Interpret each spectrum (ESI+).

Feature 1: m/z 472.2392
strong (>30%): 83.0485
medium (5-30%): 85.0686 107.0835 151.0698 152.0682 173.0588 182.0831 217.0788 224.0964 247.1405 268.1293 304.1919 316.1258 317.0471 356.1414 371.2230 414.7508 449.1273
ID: No annotation. Observed at 807 s.

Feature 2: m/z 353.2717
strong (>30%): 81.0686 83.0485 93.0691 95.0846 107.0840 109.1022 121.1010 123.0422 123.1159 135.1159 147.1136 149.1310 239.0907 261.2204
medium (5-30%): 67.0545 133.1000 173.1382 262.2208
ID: Ion formula C21H37O4+; adduct and structure open. Confidence 1.00. Observed at 808 s.
Peak assignments: 67.0545 = C5H7+ | 81.0686 = C6H9+ | 83.0485 = C5H7O+ | 93.0691 = C7H9+ | 95.0846 = C7H11+ | 107.0840 = C8H11+ | 109.1022 = C8H13+ | 121.1010 = C9H13+ | 123.0422 = C7H7O2+ | 123.1159 = C9H15+ | 133.1000 = C10H13+ | 135.1159 = C10H15+ | 149.1310 = C11H17+ | 261.2204 = C18H29O+ loss of C3H8O3

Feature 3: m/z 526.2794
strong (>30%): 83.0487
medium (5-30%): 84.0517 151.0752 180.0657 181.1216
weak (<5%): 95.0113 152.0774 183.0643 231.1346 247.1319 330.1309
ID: Unassigned. Observed at 842 s.

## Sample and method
Listed for the study as a whole: Myoporeae, Eremophila, Bontia daphnoides, Myoporum
MS platform: micrOTOF-Q II
Material: leaf extract
Title: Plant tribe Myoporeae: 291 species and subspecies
